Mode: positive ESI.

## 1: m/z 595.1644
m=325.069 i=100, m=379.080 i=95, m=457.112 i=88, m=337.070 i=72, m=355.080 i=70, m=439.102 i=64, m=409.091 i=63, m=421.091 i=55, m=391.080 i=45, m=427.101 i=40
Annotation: C27H30O15, seen as [M+H]+. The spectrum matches Vicenin 2, O=c1cc(-c2ccc(O)cc2)oc2c(C3OC(CO)C(O)C(O)C3O)c(O)c(C3OC(CO)C(O)C(O)C3O)c(O)c12 (MSI level 2). Could also be 5,7-dihydroxy-3-(4-hydroxyphenyl)-6,8-bis[3,4,5-trihydroxy-6-(hydroxymethyl)oxan-2-yl]chromen-4-one (O=c1c(-c2ccc(O)cc2)coc2c(C3OC(CO)C(O)C(O)C3O)c(O)c(C3OC(CO)C(O)C(O)C3O)c(O)c12). Belongs to Flavonoids. tR 3.3 min.
Assigned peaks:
325.069: C18H13O6+
337.070: C19H13O6+
355.080: C19H15O7+
379.080: C14H19O12+
391.080: C15H19O12+
409.091: C15H21O13+
421.091: C16H21O13+
439.102: C16H23O14+

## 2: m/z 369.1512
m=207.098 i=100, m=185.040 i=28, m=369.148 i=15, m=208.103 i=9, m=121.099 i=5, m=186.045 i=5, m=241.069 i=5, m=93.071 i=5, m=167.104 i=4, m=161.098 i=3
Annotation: Ion formula C16H26NaO8+; adduct and structure open. (p = 1.00). tR 3.5 min.
Assigned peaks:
121.099: C9H13+
185.040: C6H10NaO5+
207.098: C10H16NaO3+
241.069: C11H13O6+
369.148: C16H26NaO8+ precursor

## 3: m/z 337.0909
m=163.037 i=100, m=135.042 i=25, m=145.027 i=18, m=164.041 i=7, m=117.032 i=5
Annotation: Likely formula C16H16O8 ([M+H]+, ion C16H17O8+). Class: Cinnamic acids and derivatives. (p = 0.81). tR 3.3 min.
Assigned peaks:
117.032: C8H5O+
135.042: C8H7O2+
145.027: C9H5O2+
163.037: C9H7O3+
Ranked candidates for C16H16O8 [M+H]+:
Dactylifric acid, O=C(C=Cc1ccc(O)c(O)c1)OC1C=C(C(=O)O)CC(O)C1O: 0.14
3-Caffeoylquinic acid lactone, O=C(C=Cc1ccc(O)c(O)c1)OC1CC2(O)CC(OC2=O)C1O: 0.09
4-o-caffeoylshikimic acid, O=C(C=Cc1ccc(O)c(O)c1)OC1C(O)C=C(C(=O)O)CC1O: 0.07
O=C(C=Cc1ccc(O)c(O)c1)OC12CC(O)C(O)C(C1)OC2=O: 0.05
none of these: 0.65

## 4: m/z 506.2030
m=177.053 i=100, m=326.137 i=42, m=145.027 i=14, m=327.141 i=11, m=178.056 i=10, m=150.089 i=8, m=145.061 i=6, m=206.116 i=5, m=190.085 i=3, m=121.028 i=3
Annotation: Likely formula C25H31NO10 ([M+H]+, ion C25H32NO10+). Class: Fatty Acyls. (p = 0.99). tR 3.5 min.
Assigned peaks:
145.027: C9H5O2+
150.089: C9H12NO+
177.053: C10H9O3+
206.116: C12H16NO2+
326.137: C19H20NO4+

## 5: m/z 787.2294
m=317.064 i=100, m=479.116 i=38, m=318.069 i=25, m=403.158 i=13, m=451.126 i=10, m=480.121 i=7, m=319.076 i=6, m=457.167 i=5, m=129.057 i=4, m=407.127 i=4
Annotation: Ion formula C34H43O21+; adduct and structure open. Class: Flavonoids. (p = 1.00). tR 3.4 min.
Assigned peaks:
317.064: C16H13O7+
403.158: C18H27O10+
451.126: C14H27O16+
457.167: C21H29O11+
Ranked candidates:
COc1cc(-c2oc3cc(OC4OC(COC5OC(C)C(O)C(O)C5O)C(O)C(O)C4O)cc(O)c3c(=O)c2OC2OC(CO)C(O)C(O)C2O)ccc1O as [M+H]+: 0.12
COc1cc(-c2oc3cc(OC4OC(CO)C(O)C(O)C4O)cc(O)c3c(=O)c2OC2OC(COC3OC(C)C(O)C(O)C3O)C(O)C(O)C2O)ccc1O as [M+H]+: 0.08
COc1ccc(-c2oc3cc(OC4OC(CO)C(O)C(O)C4O)cc(O)c3c(=O)c2OC2OC(COC3OC(C)C(O)C(O)C3O)C(O)C(O)C2O)cc1O as [M+H]+: 0.07
COc1cc(-c2[o+]c3cc(O)cc(OC4OC(CO)C(O)C(O)C4O)c3cc2OC2OC(COC3OC(C)C(O)C(O)C3O)C(O)C(O)C2O)cc(O)c1O as [M]+: 0.07
none of these: 0.66

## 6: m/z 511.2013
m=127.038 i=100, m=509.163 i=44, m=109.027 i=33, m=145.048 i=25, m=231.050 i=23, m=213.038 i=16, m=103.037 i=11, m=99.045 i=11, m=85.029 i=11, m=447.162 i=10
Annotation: Likely formula C21H34O14 ([M+H]+, ion C21H35O14+). (p = 0.95). tR 3.5 min.
Assigned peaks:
85.029: C4H5O2+
99.045: C5H7O2+
103.037: C4H7O3+
109.027: C6H5O2+
127.038: C6H7O3+
145.048: C6H9O4+
213.038: C9H9O6+
231.050: C9H11O7+

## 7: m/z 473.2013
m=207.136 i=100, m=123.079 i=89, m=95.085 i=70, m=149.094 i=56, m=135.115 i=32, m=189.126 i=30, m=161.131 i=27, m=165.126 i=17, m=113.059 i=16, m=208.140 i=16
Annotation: Likely formula C22H32O11 ([M+H]+, ion C22H33O11+). (p = 0.92). tR 3.7 min.
Assigned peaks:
95.085: C7H11+
113.059: C6H9O2+
123.079: C8H11O+
135.115: C10H15+
149.094: C10H13O+
161.131: C12H17+
165.126: C11H17O+
189.126: C13H17O+
207.136: C13H19O2+

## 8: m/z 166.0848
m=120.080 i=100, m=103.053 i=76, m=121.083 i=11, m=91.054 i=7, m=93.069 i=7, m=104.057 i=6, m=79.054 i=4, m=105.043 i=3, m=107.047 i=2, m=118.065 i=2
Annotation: Phenylalanine, C9H11NO2, [M+H]+, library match (level 2). SMILES NC(Cc1ccccc1)C(=O)O. Belongs to Carboxylic acids and derivatives. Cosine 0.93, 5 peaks. tR 0.5 min.
Assigned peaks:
79.054: C6H7+ (piece *c1ccccc1)
91.054: C7H7+ benzyl/tropylium
93.069: C7H9+ (piece *Cc1ccccc1)
103.053: C8H7+ loss of CH5NO2
120.080: C8H10N+ phenylalanine immonium

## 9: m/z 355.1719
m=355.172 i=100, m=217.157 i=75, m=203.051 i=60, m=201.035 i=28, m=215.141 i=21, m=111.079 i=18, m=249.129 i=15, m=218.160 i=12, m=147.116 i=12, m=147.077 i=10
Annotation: Likely formula C16H28O7 ([M+Na]+, ion C16H28NaO7+). (p = 0.90). tR 3.6 min.
Assigned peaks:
111.079: C7H11O+
147.077: C8H12NaO+
147.116: C11H15+
201.035: C6H10NaO6+
217.157: C15H21O+
249.129: C11H21O6+
355.172: C16H28NaO7+ precursor

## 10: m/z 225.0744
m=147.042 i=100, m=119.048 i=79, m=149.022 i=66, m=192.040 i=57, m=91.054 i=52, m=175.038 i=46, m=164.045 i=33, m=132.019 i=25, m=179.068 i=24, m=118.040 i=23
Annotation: Tentative: Sinapic acid (C11H12O5, [M+H]+), COc1cc(C=CC(=O)O)cc(OC)c1O, or a close isomer. Belongs to Phenylpropanoids and polyketides / Cinnamic acids and derivatives. tR 3.1 min.
Assigned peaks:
91.054: C7H7+
119.048: C8H7O+
147.042: C9H7O2+ loss of C2H6O3
149.022: C8H5O3+ loss of C3H8O2
175.038: C10H7O3+ loss of CH6O2
179.068: C10H11O3+ loss of CH2O2

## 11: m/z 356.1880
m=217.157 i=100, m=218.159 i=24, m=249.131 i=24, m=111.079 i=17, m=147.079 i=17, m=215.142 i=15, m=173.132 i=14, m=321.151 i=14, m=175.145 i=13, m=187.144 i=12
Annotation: Ion formula C18H30NO4S+; adduct and structure open. (p = 0.93). tR 3.6 min.
Assigned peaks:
111.079: C7H11O+
147.079: C10H11O+
173.132: C13H17+
175.145: C13H19+
215.142: C15H19O+
217.157: C15H21O+
249.131: C15H21OS+
321.151: C18H25O3S+ loss of H2O + NH3

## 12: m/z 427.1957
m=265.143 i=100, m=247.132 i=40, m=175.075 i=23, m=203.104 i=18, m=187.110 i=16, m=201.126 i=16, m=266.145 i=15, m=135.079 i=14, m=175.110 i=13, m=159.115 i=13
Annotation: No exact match. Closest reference: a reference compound, CC(C=CC1(O)C2(C)COC1(C)CC(OC1OC(CO)C(O)C(O)C1O)C2)=CC(=O)O ([M+H]+ 445.2068), shifted by -18.0106 (-H2O). 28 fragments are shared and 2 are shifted. Ion formula C21H31O9+. The scaffold is a hypothesis. tR 1.6 min.
Assigned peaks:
135.079: C9H11O+
159.115: C12H15+
175.075: C11H11O2+
187.110: C13H15O+
201.126: C14H17O+
247.132: C15H19O3+
265.143: C15H21O4+

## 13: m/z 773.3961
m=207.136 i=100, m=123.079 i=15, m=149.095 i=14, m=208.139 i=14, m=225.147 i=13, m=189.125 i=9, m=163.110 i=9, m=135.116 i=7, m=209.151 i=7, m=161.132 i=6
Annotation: Ion formula C38H61O16+; adduct and structure open. (p = 0.98). tR 3.2 min.
Assigned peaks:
123.079: C8H11O+
135.116: C10H15+
149.095: C10H13O+
161.132: C12H17+
163.110: C11H15O+
189.125: C13H17O+
207.136: C13H19O2+
209.151: C13H21O2+
225.147: C13H21O3+
Ranked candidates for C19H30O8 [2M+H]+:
CC1=C(C=CC(C)O)C(C)(C)CC(OC2OC(CO)C(O)C(O)C2O)C1=O (in silico): 0.13
Apocynoside I, CC(O)C=CC1C(COC2OC(CO)C(O)C(O)C2O)=CC(=O)CC1(C)C: 0.05
CC1=CC(=O)CC(C)(C)C1=CC(O)C(C)OC1OC(CO)C(O)C(O)C1O: 0.04
CC1=C(C=CC(C)OC2OC(CO)C(O)C(O)C2O)C(C)(C)CC(O)C1=O: 0.04
none of these: 0.74

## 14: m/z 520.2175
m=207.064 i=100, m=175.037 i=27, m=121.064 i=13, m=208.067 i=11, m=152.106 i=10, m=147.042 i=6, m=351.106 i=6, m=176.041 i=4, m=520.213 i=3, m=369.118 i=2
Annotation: Likely formula C26H33NO10 ([M+H]+, ion C26H34NO10+). Class: Cinnamic acids and derivatives. (p = 0.99). tR 3.7 min.
Assigned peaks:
121.064: C8H9O+
147.042: C9H7O2+
152.106: C9H14NO+
175.037: C10H7O3+
207.064: C11H11O4+
351.106: C17H19O8+
520.213: C26H34NO10+ precursor
Ranked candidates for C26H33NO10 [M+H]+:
CNCCc1ccc(OC2OC(COC(=O)C=Cc3cc(OC)c(O)c(OC)c3)C(O)C(O)C2O)cc1 (in silico): 0.21
none of these: 0.79

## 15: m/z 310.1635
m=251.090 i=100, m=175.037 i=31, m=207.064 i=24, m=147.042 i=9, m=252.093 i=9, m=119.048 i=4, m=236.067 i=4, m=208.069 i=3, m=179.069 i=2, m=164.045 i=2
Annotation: [M]+ of Sinapine (C16H24NO5); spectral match. COc1cc(C=CC(=O)OCC[N+](C)(C)C)cc(OC)c1O. Class: Cinnamic acids and derivatives. tR 3.1 min.
Assigned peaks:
119.048: C8H7O+
147.042: C9H7O2+ coumaroyl acylium
179.069: C10H11O3+ (piece *C=Cc1cc(OC)c(O)c(OC)c1)
207.064: C11H11O4+ (piece *C(=O)C=Cc1cc(OC)c(O)c(OC)c1)
251.090: C13H15O5+ (piece *CCOC(=O)C=Cc1cc(OC)c(O)c(OC)c1)

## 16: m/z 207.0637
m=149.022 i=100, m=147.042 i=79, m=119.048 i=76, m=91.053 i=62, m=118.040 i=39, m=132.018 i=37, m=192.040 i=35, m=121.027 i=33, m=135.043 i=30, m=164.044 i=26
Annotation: Ion formula C11H11O4+; adduct and structure open. Class: Cinnamic acids and derivatives. (p = 1.00). tR 3.1 min.
Assigned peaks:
91.053: C7H7+
119.048: C8H7O+ loss of C3H4O3
121.027: C7H5O2+ loss of C4H6O2
135.043: C8H7O2+ loss of C3H4O2
147.042: C9H7O2+ loss of C2H4O2
149.022: C8H5O3+ loss of C3H6O

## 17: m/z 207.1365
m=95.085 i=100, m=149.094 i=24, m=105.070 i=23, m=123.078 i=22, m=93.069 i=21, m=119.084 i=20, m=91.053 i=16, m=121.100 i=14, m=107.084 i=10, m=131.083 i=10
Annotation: Ion formula C13H19O2+; adduct and structure open. (p = 1.00) May be an in-source fragment of scan 13. tR 3.2 min.
Assigned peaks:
91.053: C7H7+
93.069: C7H9+
95.085: C7H11+
105.070: C8H9+
107.084: C8H11+
119.084: C9H11+ loss of C4H8O2
121.100: C9H13+ loss of C4H6O2
123.078: C8H11O+ loss of C5H8O
131.083: C10H11+ loss of C3H8O2
149.094: C10H13O+ loss of C3H6O

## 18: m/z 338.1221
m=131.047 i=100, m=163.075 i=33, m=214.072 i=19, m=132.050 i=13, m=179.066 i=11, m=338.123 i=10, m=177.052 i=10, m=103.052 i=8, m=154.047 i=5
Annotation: Ion formula C16H20NO7+; adduct and structure open. Class: Carboxylic acids and derivatives. (p = 0.98). tR 1.8 min.
Assigned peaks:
103.052: C8H7+
131.047: C9H7O+
154.047: C7H8NO3+
163.075: C10H11O2+
177.052: C10H9O3+
338.123: C16H20NO7+ precursor

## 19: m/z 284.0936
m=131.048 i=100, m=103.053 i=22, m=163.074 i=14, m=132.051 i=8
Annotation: Ion formula C13H18NO4S+; adduct and structure open. Class: Carboxylic acids and derivatives. (p = 1.00). tR 2.8 min.
Assigned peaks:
103.053: C8H7+
131.048: C9H7O+
163.074: C10H11O2+

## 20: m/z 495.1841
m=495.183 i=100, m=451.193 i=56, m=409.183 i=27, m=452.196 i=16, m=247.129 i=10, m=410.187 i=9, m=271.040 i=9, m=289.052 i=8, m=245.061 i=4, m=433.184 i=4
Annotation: Likely formula C22H32O11 ([M+Na]+, ion C22H32NaO11+). (p = 0.93). tR 3.7 min.
Assigned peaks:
245.061: C8H14NaO7+
433.184: C21H30NaO8+ loss of CH2O3
451.193: C21H32NaO9+ loss of CO2
495.183: C22H32NaO11+ precursor

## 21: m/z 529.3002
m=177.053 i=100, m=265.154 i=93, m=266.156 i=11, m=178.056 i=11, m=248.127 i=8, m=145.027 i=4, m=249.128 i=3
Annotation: Ion formula C28H41N4O6+; adduct and structure open. Class: Cinnamic acids and derivatives. (p = 0.99). tR 2.0 min.
Assigned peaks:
177.053: C10H9O3+
248.127: C14H18NO3+
265.154: C14H21N2O3+

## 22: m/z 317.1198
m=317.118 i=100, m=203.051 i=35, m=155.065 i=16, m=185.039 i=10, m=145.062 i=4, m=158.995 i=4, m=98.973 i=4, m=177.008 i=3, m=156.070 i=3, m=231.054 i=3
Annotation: Likely formula C12H22O8 ([M+Na]+, ion C12H22NaO8+). (p = 0.94). tR 1.3 min.
Assigned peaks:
155.065: C6H12NaO3+
185.039: C6H10NaO5+
317.118: C12H22NaO8+ precursor

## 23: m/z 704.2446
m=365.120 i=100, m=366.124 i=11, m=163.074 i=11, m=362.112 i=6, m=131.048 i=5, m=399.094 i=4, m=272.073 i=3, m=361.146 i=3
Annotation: No annotation. tR 1.7 min.

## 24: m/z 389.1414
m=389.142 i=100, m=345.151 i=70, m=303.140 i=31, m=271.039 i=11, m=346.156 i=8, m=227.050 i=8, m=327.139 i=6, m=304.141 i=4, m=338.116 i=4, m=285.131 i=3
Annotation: Likely formula C15H26O10 ([M+Na]+, ion C15H26NaO10+). Class: Fatty Acyls. (p = 0.96). tR 2.7 min.
Assigned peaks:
227.050: C8H12NaO6+
271.039: C9H12NaO8+
327.139: C14H24NaO7+ loss of CH2O3
345.151: C14H26NaO8+ loss of CO2
389.142: C15H26NaO10+ precursor

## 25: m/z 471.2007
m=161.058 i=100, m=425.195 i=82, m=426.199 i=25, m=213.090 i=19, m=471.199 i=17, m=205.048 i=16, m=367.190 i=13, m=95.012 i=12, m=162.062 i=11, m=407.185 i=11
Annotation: Level 3: C26H30O8 | [M+H]+ | Limonin or isomer | CC1(C)OC2CC(=O)OCC23C1CC(=O)C1(C)C3CCC2(C)C(c3ccoc3)OC(=O)C3OC321. Belongs to Lipids and lipid-like molecules > Prenol lipids. tR 3.7 min.
Assigned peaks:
95.012: C5H3O2+
161.058: C10H9O2+
205.048: C11H9O4+
213.090: C14H13O2+
367.190: C23H27O4+
407.185: C25H27O5+ loss of CH2O2 + H2O
425.195: C25H29O6+ loss of CH2O2
471.199: C26H31O8+ precursor

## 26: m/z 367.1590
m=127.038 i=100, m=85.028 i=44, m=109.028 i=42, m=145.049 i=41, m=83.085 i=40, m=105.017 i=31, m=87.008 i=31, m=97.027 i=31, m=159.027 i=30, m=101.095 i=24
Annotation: Likely formula C15H26O10 ([M+H]+, ion C15H27O10+). Class: Fatty Acyls. (p = 1.00). tR 2.7 min.
Assigned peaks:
83.085: C6H11+
85.028: C4H5O2+
87.008: C3H3O3+
97.027: C5H5O2+
101.095: C6H13O+
105.017: C3H5O4+
109.028: C6H5O2+
127.038: C6H7O3+
145.049: C6H9O4+
159.027: C6H7O5+

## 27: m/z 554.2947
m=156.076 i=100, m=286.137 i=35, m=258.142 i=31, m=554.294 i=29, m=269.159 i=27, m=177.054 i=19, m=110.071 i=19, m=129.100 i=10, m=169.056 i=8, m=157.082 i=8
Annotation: Likely formula C24H39N7O8 ([M+H]+, ion C24H40N7O8+). Class: Polypeptides. (p = 0.99). tR 2.9 min.
Assigned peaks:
110.071: C5H8N3+
156.076: C6H10N3O2+
177.054: C10H9O3+
554.294: C24H40N7O8+ precursor

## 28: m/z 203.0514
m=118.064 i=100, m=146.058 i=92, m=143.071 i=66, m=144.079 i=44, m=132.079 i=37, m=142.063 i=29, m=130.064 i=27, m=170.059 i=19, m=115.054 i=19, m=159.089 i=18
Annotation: Not annotated. tR 0.9 min.

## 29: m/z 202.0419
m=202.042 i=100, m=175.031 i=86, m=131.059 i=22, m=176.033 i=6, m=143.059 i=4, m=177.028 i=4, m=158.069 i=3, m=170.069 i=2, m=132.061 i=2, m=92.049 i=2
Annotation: Neutral formula C10H7N3S ([M+H]+); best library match Thiabendazole, SMILES c1ccc2[nH]c(-c3cscn3)nc2c1. Compound class: Benzimidazoles. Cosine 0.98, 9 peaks. tR 2.1 min.
Assigned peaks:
92.049: C6H6N+
131.059: C8H7N2+ loss of C2HNS
143.059: C9H7N2+ loss of CHNS
158.069: C9H8N3+ loss of CS
170.069: C10H8N3+ loss of S
175.031: C9H7N2S+ loss of HCN
202.042: C10H8N3S+ precursor

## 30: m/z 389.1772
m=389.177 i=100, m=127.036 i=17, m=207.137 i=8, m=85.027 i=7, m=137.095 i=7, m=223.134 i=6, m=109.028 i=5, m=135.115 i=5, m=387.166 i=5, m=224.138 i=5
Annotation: Not annotated. tR 3.6 min.

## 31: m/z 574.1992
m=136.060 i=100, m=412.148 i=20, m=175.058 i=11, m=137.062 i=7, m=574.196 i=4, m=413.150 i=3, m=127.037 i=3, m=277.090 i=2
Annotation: Unknown. tR 1.4 min.

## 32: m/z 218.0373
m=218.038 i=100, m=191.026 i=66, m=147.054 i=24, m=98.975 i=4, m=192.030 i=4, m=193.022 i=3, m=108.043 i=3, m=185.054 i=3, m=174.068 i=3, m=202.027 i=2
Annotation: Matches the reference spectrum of 5-Hydroxythiabendazole. Formula C10H7N3OS, ion [M+H]+, structure Oc1ccc2nc(-c3cscn3)[nH]c2c1. Belongs to Organoheterocyclic compounds > Benzimidazoles. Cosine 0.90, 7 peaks. tR 1.5 min.
Assigned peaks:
108.043: C6H6NO+
147.054: C8H7N2O+ loss of C2HNS
191.026: C9H7N2OS+ loss of HCN
218.038: C10H8N3OS+ precursor

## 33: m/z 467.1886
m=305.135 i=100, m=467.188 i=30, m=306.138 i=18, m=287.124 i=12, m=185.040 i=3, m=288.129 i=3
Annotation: Likely formula C21H32O10 ([M+Na]+, ion C21H32NaO10+). (p = 0.98). tR 1.5 min.
Assigned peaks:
287.124: C15H20NaO4+
467.188: C21H32NaO10+ precursor

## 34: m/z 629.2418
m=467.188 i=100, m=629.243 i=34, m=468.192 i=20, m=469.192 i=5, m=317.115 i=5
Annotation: Likely formula C27H42O15 ([M+Na]+, ion C27H42NaO15+). (p = 0.95). tR 0.8 min.

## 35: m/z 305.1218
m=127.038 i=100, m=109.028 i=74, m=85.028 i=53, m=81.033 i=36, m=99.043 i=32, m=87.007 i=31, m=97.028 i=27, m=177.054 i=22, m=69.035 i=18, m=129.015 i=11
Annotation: Ion formula C13H21O8+; adduct and structure open. (p = 0.99). tR 3.2 min.
Assigned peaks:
81.033: C5H5O+
85.028: C4H5O2+
87.007: C3H3O3+
97.028: C5H5O2+
99.043: C5H7O2+
109.028: C6H5O2+
127.038: C6H7O3+
177.054: C10H9O3+

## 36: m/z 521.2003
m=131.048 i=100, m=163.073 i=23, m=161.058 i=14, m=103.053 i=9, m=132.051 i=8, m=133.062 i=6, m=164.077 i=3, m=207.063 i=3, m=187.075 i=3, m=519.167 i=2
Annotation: Ion formula C26H33O11+; adduct and structure open. (p = 1.00). tR 3.3 min.
Assigned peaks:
103.053: C8H7+
131.048: C9H7O+
133.062: C9H9O+
161.058: C10H9O2+
163.073: C10H11O2+

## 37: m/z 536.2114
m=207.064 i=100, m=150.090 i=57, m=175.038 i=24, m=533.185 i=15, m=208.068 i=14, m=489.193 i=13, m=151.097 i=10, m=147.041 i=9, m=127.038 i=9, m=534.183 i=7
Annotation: Ion formula C26H34NO11+; adduct and structure open. (p = 0.96). tR 3.5 min.
Assigned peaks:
127.038: C6H7O3+
147.041: C9H7O2+
150.090: C9H12NO+
175.038: C10H7O3+
207.064: C11H11O4+

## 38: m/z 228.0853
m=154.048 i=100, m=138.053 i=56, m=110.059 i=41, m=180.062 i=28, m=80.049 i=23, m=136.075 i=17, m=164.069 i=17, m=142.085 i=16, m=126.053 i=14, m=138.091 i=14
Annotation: Ion formula C10H14NO5+; adduct and structure open. (p = 0.99). tR 0.4 min.
Assigned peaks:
80.049: C5H6N+
110.059: C6H8NO+
126.053: C6H8NO2+
136.075: C8H10NO+ loss of C2H4O4
138.053: C7H8NO2+ loss of C3H6O3
138.091: C8H12NO+ loss of C2H2O4
142.085: C7H12NO2+ loss of C3H2O3
154.048: C7H8NO3+ loss of C3H6O2
164.069: C9H10NO2+ loss of CH2O2 + H2O
180.062: C9H10NO3+ loss of CH4O2

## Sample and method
Source given for the study: food metagenome
Instrument: maXis
Preparation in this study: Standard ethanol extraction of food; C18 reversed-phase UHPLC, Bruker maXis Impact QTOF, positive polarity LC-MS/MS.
This injection: extract: ethanol; method: C18 UHPLC, positive mode, maXis Impact; material: Orange_peel
Title: GFOP - Food - plate26 fruit/veg mixed
Keywords: GFOP, food, fruit, mixed foods
Repository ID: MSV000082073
